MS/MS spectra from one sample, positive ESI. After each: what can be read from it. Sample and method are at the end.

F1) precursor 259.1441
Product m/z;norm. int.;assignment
94.0651;252;
95.0491;175;
122.0600;1138;C7H8NO+
138.0913;384;C8H12NO+
189.1021;592;C11H13N2O+ (loss of C4H6O)
203.1178;333;C12H15N2O+ (loss of C3H4O)
203.1543;426;C13H19N2+ (loss of C2O2)
214.1225;635;C14H16NO+ (loss of CH3NO)
216.1414;515;
231.1492;8125;C14H19N2O+ (loss of CO)
242.1173;199;
259.1441;10000;C15H19N2O2+ (precursor)
Identity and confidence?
The ion is C15H19N2O2+. Retention time: 4.3 min.

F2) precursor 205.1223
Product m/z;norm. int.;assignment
71.0495;331;
81.0701;526;C6H9+
91.0541;410;C7H7+
93.0700;543;C7H9+
95.0494;373;
105.0698;1560;C8H9+
107.0855;549;C8H11+ (loss of C5H6O2)
109.0648;693;C7H9O+ (loss of C6H8O)
117.0698;696;C9H9+ (loss of C4H8O2)
119.0855;2883;C9H11+ (loss of C4H6O2)
121.0646;517;C8H9O+ (loss of C5H8O)
121.1012;1647;
129.0698;471;C10H9+ (loss of C3H8O2)
130.0780;421;
131.0858;451;C10H11+ (loss of C3H6O2)
135.0808;438;C9H11O+ (loss of C4H6O)
135.1171;378;
143.0852;422;C11H11+ (loss of C2H6O2)
145.1012;10000;C11H13+ (loss of C2H4O2)
147.0804;7988;C10H11O+ (loss of C3H6O)
159.0806;411;C11H11O+ (loss of C2H6O)
159.1170;1185;C12H15+ (loss of CH2O2)
161.0962;505;C11H13O+ (loss of C2H4O)
162.1040;462;
163.1118;6353;C11H15O+ (loss of C2H2O)
177.1280;370;
187.1116;1713;C13H15O+ (loss of H2O)
205.1223;4241;C13H17O2+ (precursor)
Best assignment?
The ion is C13H17O2+. Retention time: 4.3 min.

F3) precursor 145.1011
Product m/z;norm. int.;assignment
67.0545;59;
91.0542;434;C7H7+ (loss of C4H6)
97.0076;69;
103.0543;85;C8H7+ (loss of C3H6)
105.0699;1544;C8H9+ (loss of C3H4)
115.0542;218;C9H7+ (loss of C2H6)
117.0698;1322;C9H9+ (loss of C2H4)
121.9660;132;
122.0192;694;
128.0622;88;
129.0697;111;C10H9+ (loss of CH4)
130.0777;1017;C10H10+•
143.0855;379;
145.1011;10000;C11H13+ (precursor)
What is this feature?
The ion is C11H13+. Retention time: 4.3 min.

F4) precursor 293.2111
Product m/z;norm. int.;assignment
55.0548;1881;C4H7+
67.0546;2200;C5H7+
69.0701;2063;C5H9+
71.0493;1877;C4H7O+
79.0544;1906;C6H7+
81.0700;3994;C6H9+
93.0698;2913;C7H9+
95.0492;2224;C6H7O+
95.0855;4451;C7H11+
105.0697;2126;C8H9+
107.0854;4509;C8H11+
109.0647;2211;C7H9O+
109.1011;2498;C8H13+
119.0854;2595;C9H11+
121.1012;2595;
123.0801;2003;C8H11O+
125.0960;3394;C8H13O+
133.1012;2644;C10H13+
135.1169;2355;C10H15+
137.0964;1865;C9H13O+
145.1013;1902;C11H13+
147.1167;2620;C11H15+
149.0962;3679;C10H13O+
151.1118;4268;C10H15O+
163.1117;2498;C11H15O+
165.1279;1906;C11H17O+
275.2004;5083;C18H27O2+ (loss of H2O)
293.2114;10000;C18H29O3+ (precursor)
What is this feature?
The ion is C18H29O3+. Retention time: 4.4 min.

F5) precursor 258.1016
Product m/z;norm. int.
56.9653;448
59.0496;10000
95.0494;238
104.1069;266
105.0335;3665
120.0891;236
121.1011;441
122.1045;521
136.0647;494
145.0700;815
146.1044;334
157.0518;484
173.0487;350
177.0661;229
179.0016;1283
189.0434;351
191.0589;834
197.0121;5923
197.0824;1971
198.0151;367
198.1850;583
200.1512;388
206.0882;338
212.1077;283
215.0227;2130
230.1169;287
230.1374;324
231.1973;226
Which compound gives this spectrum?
Unknown. Retention time: 4.4 min.

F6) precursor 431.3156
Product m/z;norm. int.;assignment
67.0546;3245;C5H7+
79.0544;2842;C6H7+
81.0701;7173;C6H9+
93.0698;3604;C7H9+
95.0855;9121;C7H11+
97.1012;3232;C7H13+
105.0699;2698;C8H9+
107.0856;6646;C8H11+
109.1011;6787;C8H13+
119.0853;4180;C9H11+
121.1013;4878;
123.0803;4966;C8H11O+
125.0961;5640;C8H13O+
133.1011;3813;C10H13+
135.1169;3000;C10H15+
144.0809;2489;
147.1167;3765;C11H15+
157.1007;2590;C12H13+
159.1166;4131;C12H15+
161.1324;3447;C12H17+
189.1119;3259;C9H17O4+
227.1064;10000;C15H15O2+
227.1279;9009;C12H19O4+
269.1903;3804;C19H25O+
275.1253;3987;
395.2935;4456;C27H39O2+ (loss of 2 H2O)
413.3042;5181;C27H41O3+ (loss of H2O)
431.3145;8809;C27H43O4+ (precursor)
What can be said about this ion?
The ion is C27H43O4+. Retention time: 4.4 min.

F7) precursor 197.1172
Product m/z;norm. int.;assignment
67.0546;862;C5H7+
69.0702;916;C5H9+
71.0494;513;C4H7O+
81.0700;1450;C6H9+
91.0543;575;C7H7+
93.0698;1288;C7H9+
95.0491;728;C6H7O+
95.0856;966;C7H11+
99.0441;579;C5H7O2+ (loss of C6H10O)
105.0698;750;C8H9+ (loss of C3H8O3)
107.0855;3105;C8H11+ (loss of C3H6O3)
109.0647;480;C7H9O+ (loss of C4H8O2)
109.1012;10000;C8H13+ (loss of C3H4O3)
119.0856;934;C9H11+ (loss of C2H6O3)
123.1168;4912;C9H15+ (loss of C2H2O3)
125.0593;502;C7H9O2+ (loss of C4H8O)
127.1117;1764;C8H15O+ (loss of C3H2O2)
133.1011;3208;C10H13+ (loss of CH2O2 + H2O)
135.1167;4268;C10H15+ (loss of CH2O3)
137.0599;668;C8H9O2+ (loss of C3H8O)
137.0958;888;C9H13O+ (loss of C2H4O2)
151.1117;1012;C10H15O+ (loss of CH2O2)
155.0856;555;
161.0961;2283;C11H13O+ (loss of 2 H2O)
169.1011;1003;
179.1066;7656;C11H15O2+ (loss of H2O)
182.1091;1553;
197.1169;6812;C11H17O3+ (precursor)
Annotation?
The ion is C11H17O3+. Retention time: 4.4 min.

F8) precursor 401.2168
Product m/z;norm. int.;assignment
55.0183;228;
55.0547;3013;C4H7+
67.0546;677;C5H7+
69.0338;436;C4H5O+
69.0702;1409;C5H9+
79.0544;573;C6H7+
81.0701;638;C6H9+
83.0856;10000;C6H11+
93.0699;553;C7H9+
95.0854;260;
97.1012;5581;C7H13+
107.0855;1581;C8H11+
109.1010;211;
111.0804;3757;C7H11O+
125.0961;5879;C8H13O+
129.0910;725;C7H13O2+
135.0803;638;C9H11O+
139.0753;645;C8H11O2+
143.1067;330;
153.0912;432;C9H13O2+
157.0859;1704;C8H13O3+
171.1015;899;C9H15O3+
175.0965;4763;C8H15O4+
189.1120;3896;C9H17O4+
213.1121;1525;C11H17O4+
227.1277;1537;C12H19O4+
383.2060;656;C20H31O7+ (loss of H2O)
401.2173;3757;C20H33O8+ (precursor)
Identity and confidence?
Best ion formula, uncertain: C20H33O8+. Retention time: 4.4 min.

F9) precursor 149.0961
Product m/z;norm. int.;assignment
67.0545;358;
69.0338;203;
79.0544;557;C6H7+ (loss of C4H6O)
81.0700;836;C6H9+ (loss of C4H4O)
91.0542;634;C7H7+ (loss of C3H6O)
93.0699;1805;C7H9+ (loss of C3H4O)
95.0491;431;C6H7O+ (loss of C4H6)
105.0335;10000;C7H5O+ (loss of C3H8)
105.0697;265;
107.0854;978;C8H11+ (loss of C2H2O)
121.0647;522;C8H9O+ (loss of C2H4)
121.1011;950;
131.0855;1423;C10H11+ (loss of H2O)
149.0959;1928;C10H13O+ (precursor)
Annotation?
The ion is C10H13O+. Retention time: 4.4 min.

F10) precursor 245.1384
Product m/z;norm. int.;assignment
55.0547;2695;C4H7+
57.0340;1870;C3H5O+
67.0546;1448;C5H7+
69.0338;805;C4H5O+
69.0700;850;C5H9+
79.0545;948;C6H7+
81.0700;986;C6H9+
83.0492;376;
83.0856;3269;C6H11+
93.0698;897;C7H9+
97.1012;9321;C7H13+
107.0854;2690;C8H11+
109.1011;612;C8H13+
119.0855;448;
125.0961;10000;C8H13O+
131.0853;359;
133.1010;352;
135.0803;1146;C9H11O+
143.1067;553;
153.0914;672;C9H13O2+ (loss of C3H8O3)
157.1011;594;
159.1165;338;
171.1016;1508;C9H15O3+ (loss of C3H6O2)
171.1165;482;
189.1120;7373;C9H17O4+ (loss of C3H4O)
199.1475;338;
227.1281;508;
245.1358;5210;C12H21O5+ (precursor)
What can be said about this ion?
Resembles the [M+H]+ spectrum of Diethyl 2-methyl-3-oxosuccinate (CCOC(=O)C(=O)C(C)C(=O)OCC, m/z 203.0914); the precursor differs by +C3H6. Ion C12H21O5+, neutral C12H20O5. The formula is firmer than the structure. Retention time: 4.4 min.

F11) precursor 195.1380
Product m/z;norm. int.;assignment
55.0547;1251;C4H7+
67.0546;4927;C5H7+
69.0702;2301;C5H9+
79.0544;2949;C6H7+
81.0337;1523;C5H5O+
81.0700;10000;C6H9+
83.0493;1514;C5H7O+
83.0856;1345;C6H11+
85.0285;1108;C4H5O2+
91.0542;3149;C7H7+
93.0699;7437;C7H9+
95.0855;5312;C7H11+
97.0648;1870;C6H9O+ (loss of C6H10O)
105.0699;1139;C8H9+ (loss of C4H10O2)
107.0855;3757;C8H11+ (loss of C4H8O2)
111.0804;1109;C7H11O+ (loss of C5H8O)
117.0698;1710;C9H9+ (loss of C3H10O2)
119.0854;1050;C9H11+ (loss of C3H8O2)
121.0647;1818;C8H9O+ (loss of C4H10O)
121.1012;1992;
131.0855;2062;C10H11+ (loss of C2H8O2)
133.1011;4492;C10H13+ (loss of C2H6O2)
135.0803;1829;C9H11O+ (loss of C3H8O)
135.1167;8545;C10H15+ (loss of C2H4O2)
149.1325;3855;C11H17+ (loss of CH2O2)
159.1169;3784;C12H15+ (loss of 2 H2O)
177.1273;4148;C12H17O+ (loss of H2O)
195.1378;7017;C12H19O2+ (precursor)
What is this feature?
The ion is C12H19O2+. Retention time: 4.4 min.

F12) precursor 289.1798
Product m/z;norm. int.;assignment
55.0547;1289;C4H7+
83.0856;4756;C6H11+
93.0699;1635;C7H9+
95.0855;1113;C7H11+
105.0699;769;C8H9+
107.0855;2083;C8H11+
109.0647;1155;C7H9O+
109.1012;977;C8H13+
111.0805;850;C7H11O+
119.0855;860;C9H11+
121.0648;1938;C8H9O+
125.0961;1132;C8H13O+
135.0804;3792;C9H11O+
137.0963;829;C9H13O+
145.1011;1265;C11H13+
161.0960;1096;C11H13O+
163.0753;851;C10H11O2+
187.1114;957;C13H15O+
189.1277;931;C13H17O+
204.1507;914;C14H20O+•
205.1584;1594;C14H21O+ (loss of C4H4O2)
213.1267;1004;C15H17O+ (loss of C3H8O2)
229.1580;734;C16H21O+ (loss of C2H4O2)
231.1379;2139;C15H19O2+ (loss of C3H6O)
246.1611;842;C16H22O2+•
247.1694;4050;C16H23O2+ (loss of C2H2O)
271.1696;1670;C18H23O2+ (loss of H2O)
289.1799;10000;C18H25O3+ (precursor)
What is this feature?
The ion is C18H25O3+. Retention time: 4.4 min.

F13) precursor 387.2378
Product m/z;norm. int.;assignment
55.0183;330;
55.0547;4224;C4H7+
67.0546;1393;C5H7+
69.0338;828;C4H5O+
69.0702;884;C5H9+
79.0544;2693;C6H7+
81.0700;1379;C6H9+
83.0493;425;C5H7O+
83.0856;3445;C6H11+
93.0699;402;C7H9+
95.0856;209;
97.1012;10000;C7H13+
107.0855;2981;C8H11+
109.1012;213;
111.0804;211;
125.0960;9580;C8H13O+
135.0805;657;C9H11O+
143.1066;1115;C8H15O2+
153.0909;862;C9H13O2+
171.1014;1062;C9H15O3+
189.1120;5103;C9H17O4+
199.1326;553;C11H19O3+
227.1276;783;C12H19O4+
245.1384;478;C12H21O5+
369.2267;280;
387.2375;2761;C20H35O7+ (precursor)
What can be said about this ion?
The ion is C20H35O7+. Retention time: 4.4 min.

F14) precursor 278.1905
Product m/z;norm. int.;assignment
58.0656;368;C3H8N+ dimethyliminium
79.0544;84;
84.0809;989;C5H10N+
91.0542;3674;C7H7+ benzyl/tropylium
105.0699;3057;C8H9+
117.0698;2634;C9H9+
129.0697;307;C10H9+
141.0700;127;C11H9+
155.0855;839;C12H11+
178.0777;299;
179.0855;334;C14H11+ (loss of C6H13N)
191.0854;1483;C15H11+ (loss of C5H13N)
193.1008;162;C15H13+ (loss of C5H11N)
203.0860;103;
204.0933;159;
205.1012;669;C16H13+ (loss of C4H11N)
207.1174;137;C16H15+ (loss of C4H9N)
218.1092;681;C17H14+•
233.1325;4126;C18H17+ (loss of C2H7N)
278.1903;10000;C20H24N+ (precursor)
What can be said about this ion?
[M+H]+ of Amitriptyline (C20H23N); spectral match. CN(C)CCC=C1c2ccccc2CCc2ccccc21. Retention time: 4.4 min.

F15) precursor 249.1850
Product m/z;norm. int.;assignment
67.0546;2191;C5H7+
79.0544;2480;C6H7+
81.0700;2476;C6H9+
83.0856;967;C6H11+
91.0543;1407;C7H7+
93.0699;5020;C7H9+
95.0855;2180;C7H11+
105.0698;1049;C8H9+
107.0855;3381;C8H11+
109.1012;806;C8H13+
119.0855;1666;C9H11+
121.1012;9395;
123.0804;875;C8H11O+
131.0856;1085;C10H11+
133.1012;2102;C10H13+
135.0804;851;C9H11O+
135.1168;3276;C10H15+
137.0599;798;C8H9O2+
137.0961;1743;C9H13O+
145.1012;778;C11H13+
147.1168;1449;C11H15+
149.0962;1521;C10H13O+
151.0755;737;C9H11O2+ (loss of C7H14)
151.1116;918;C10H15O+ (loss of C6H10O)
213.1635;1221;C16H21+ (loss of 2 H2O)
231.1386;1074;
231.1741;1493;C16H23O+ (loss of H2O)
249.1851;10000;C16H25O2+ (precursor)
Which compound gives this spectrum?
The ion is C16H25O2+. Retention time: 4.4 min.

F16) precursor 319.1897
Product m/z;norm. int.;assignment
81.0700;2338;C6H9+
93.0700;2639;C7H9+
95.0493;4104;C6H7O+
95.0856;2529;C7H11+
105.0700;1714;C8H9+
107.0855;2598;C8H11+
109.0647;3386;C7H9O+
109.1012;2583;C8H13+
119.0855;2494;C9H11+
121.0647;1862;C8H9O+
121.1010;1923;
123.0805;1642;C8H11O+
133.1013;2455;C10H13+
135.0803;2015;C9H11O+
135.1168;1708;C10H15+
137.0595;1814;C8H9O2+
145.1008;2185;C11H13+
161.0958;1754;C11H13O+
163.1120;2115;C11H15O+
165.1275;9434;C11H17O+
205.0863;1958;C12H13O3+
207.1384;1918;C13H19O2+
217.1225;3855;C14H17O2+
245.1166;3455;C15H17O3+ (loss of C4H10O)
273.1865;2030;
283.1695;2006;C19H23O2+ (loss of 2 H2O)
301.1794;4219;C19H25O3+ (loss of H2O)
319.1891;10000;C19H27O4+ (precursor)
Identity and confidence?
Best ion formula, uncertain: C19H27O4+. Retention time: 4.4 min.

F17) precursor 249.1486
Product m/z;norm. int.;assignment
67.0546;2090;C5H7+
69.0702;661;C5H9+
79.0544;2473;C6H7+
81.0700;2327;C6H9+
83.0856;1032;C6H11+
91.0542;1403;C7H7+
93.0699;5193;C7H9+
95.0855;2333;C7H11+
105.0698;822;C8H9+
107.0855;3290;C8H11+
109.1012;878;C8H13+
119.0855;1517;C9H11+
121.1011;10000;
131.0855;942;C10H11+
133.1011;2006;C10H13+
135.0805;611;C9H11O+
135.1167;3725;C10H15+
137.0597;865;C8H9O2+
137.0960;1800;C9H13O+
145.1012;731;C11H13+
147.1168;1318;C11H15+
149.0961;1437;C10H13O+
151.0754;621;C9H11O2+ (loss of C6H10O)
151.1117;996;C10H15O+ (loss of C5H6O2)
213.1636;1209;
231.1386;797;C15H19O2+ (loss of H2O)
231.1742;1349;
249.1478;1400;C15H21O3+ (precursor)
Which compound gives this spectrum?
The ion is C15H21O3+. Retention time: 4.5 min.

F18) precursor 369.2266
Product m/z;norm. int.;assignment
55.0547;2039;C4H7+
67.0546;1697;C5H7+
69.0702;686;C5H9+
79.0543;1321;C6H7+
81.0701;1439;C6H9+
83.0857;1553;C6H11+
93.0700;914;C7H9+
95.0855;592;C7H11+
97.1012;5820;C7H13+
107.0855;2844;C8H11+
109.1013;895;C8H13+
119.0854;671;C9H11+
121.0646;577;C8H9O+
121.1016;692;
123.0803;557;C8H11O+
125.0961;8638;C8H13O+
133.1012;522;C10H13+
135.0803;740;C9H11O+
143.1067;1129;C8H15O2+
151.0753;536;C9H11O2+
153.0911;3142;C9H13O2+
163.1117;557;C11H15O+
171.1016;1414;C9H15O3+
189.1121;6636;C9H17O4+
227.1283;593;C12H19O4+
277.1800;649;C17H25O3+ (loss of C3H8O3)
277.2169;554;C18H29O2+ (loss of C2H4O4)
369.2267;10000;C20H33O6+ (precursor)
What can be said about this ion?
The ion is C20H33O6+. Retention time: 4.5 min.

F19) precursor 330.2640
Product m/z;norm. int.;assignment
67.0546;565;C5H7+
71.0858;354;
81.0702;481;C6H9+
93.0699;374;
95.0494;300;
95.0856;10000;C7H11+
97.0651;438;C6H9O+
107.0854;259;
109.1013;615;C8H13+
119.0858;283;
121.0648;480;C8H9O+
123.0416;266;
125.0966;322;
132.0547;380;
138.0915;2834;C8H12NO+
141.1272;407;C9H17O+
154.1225;286;
156.1020;1108;C8H14NO2+
160.0971;411;C7H14NO3+
172.1329;603;C9H18NO2+
172.1695;276;
173.1178;700;C9H17O3+
174.1125;6016;C8H16NO3+
175.0730;912;
257.1269;379;
272.1337;434;
312.1637;303;
312.2546;1417;
Best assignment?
The ion is C18H36NO4+. Retention time: 4.5 min.

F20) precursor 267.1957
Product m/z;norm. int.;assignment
67.0546;1848;C5H7+
69.0702;1323;C5H9+
79.0544;1484;C6H7+
81.0700;2629;C6H9+
83.0856;3037;C6H11+
91.0543;1902;C7H7+
93.0699;2549;C7H9+
95.0855;2734;C7H11+
105.0698;1251;C8H9+
107.0855;2678;C8H11+
109.1012;1804;C8H13+
111.0805;1365;C7H11O+
119.0855;2856;C9H11+
121.1012;5889;
123.0805;1536;C8H11O+
131.0855;1317;C10H11+
133.1011;4800;C10H13+
135.0805;1130;C9H11O+
135.1167;2781;C10H15+
137.0961;6372;C9H13O+
147.1168;2739;C11H15+
149.0962;2234;C10H13O+
151.1117;4697;C10H15O+
209.1172;2856;
213.1637;2976;C16H21+ (loss of 3 H2O)
231.1743;3430;C16H23O+ (loss of 2 H2O)
249.1848;10000;C16H25O2+ (loss of H2O)
267.1956;4021;C16H27O3+ (precursor)
Which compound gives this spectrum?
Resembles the [M+H-2H2O]+ spectrum of FA 18:2;O3 (m/z 293.2111); the precursor differs by -C2H2. That gives C16H27O3+. The link is tentative. Retention time: 4.5 min.

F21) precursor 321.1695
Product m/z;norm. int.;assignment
67.0546;553;C5H7+
69.0338;1583;C4H5O+
81.0701;1288;C6H9+
83.0492;2864;C5H7O+
95.0491;520;C6H7O+
95.0856;823;C7H11+
97.0284;1433;C5H5O2+
105.0697;703;C8H9+
107.0855;833;C8H11+
109.0648;1228;C7H9O+
109.1013;1626;C8H13+
111.0441;1635;C6H7O2+
119.0856;582;C9H11+
121.0649;1748;C8H9O+
121.1012;1906;
123.0804;529;C8H11O+
131.0855;735;C10H11+
135.0442;1010;C8H7O2+
135.0804;587;C9H11O+
139.0390;900;C7H7O3+
147.1165;964;C11H15+
149.0961;5190;C10H13O+
165.1272;871;C11H17O+
177.0910;4915;C11H13O2+
247.0966;10000;C14H15O4+ (loss of C4H10O)
285.1492;1808;C18H21O3+ (loss of 2 H2O)
303.1587;1307;C18H23O4+ (loss of H2O)
321.1678;3408;C18H25O5+ (precursor)
Annotation?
The ion is C18H25O5+. Retention time: 4.5 min.

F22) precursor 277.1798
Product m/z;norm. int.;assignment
55.0547;831;C4H7+
67.0546;1257;C5H7+
69.0702;1176;C5H9+
79.0544;1407;C6H7+
81.0701;2725;C6H9+
91.0541;813;C7H7+
93.0699;3186;C7H9+
95.0856;2054;C7H11+
105.0701;1033;C8H9+
107.0855;2876;C8H11+
109.0647;1431;C7H9O+
109.1013;1482;C8H13+
111.0440;1508;C6H7O2+
119.0856;1290;C9H11+
121.1012;3198;
123.0804;901;C8H11O+
125.0961;1010;C8H13O+
131.0853;804;C10H11+
133.1011;1342;C10H13+
135.1168;2222;C10H15+
137.0597;10000;C8H9O2+
145.1012;945;C11H13+
147.1168;1426;C11H15+
149.0961;830;C10H13O+
149.1326;1548;
161.0961;928;C11H13O+
161.1325;823;C12H17+
277.1800;1970;C17H25O3+ (precursor)
What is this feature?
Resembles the [M+H-H2O]+ spectrum of FA 18:4;O (m/z 275.2006); the precursor differs by +O -CH2. Ion formula C17H25O3+. The formula is firmer than the structure. Retention time: 4.5 min.

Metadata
Source given for the study: environmental samples
Mass spectrometer: Q Exactive
Study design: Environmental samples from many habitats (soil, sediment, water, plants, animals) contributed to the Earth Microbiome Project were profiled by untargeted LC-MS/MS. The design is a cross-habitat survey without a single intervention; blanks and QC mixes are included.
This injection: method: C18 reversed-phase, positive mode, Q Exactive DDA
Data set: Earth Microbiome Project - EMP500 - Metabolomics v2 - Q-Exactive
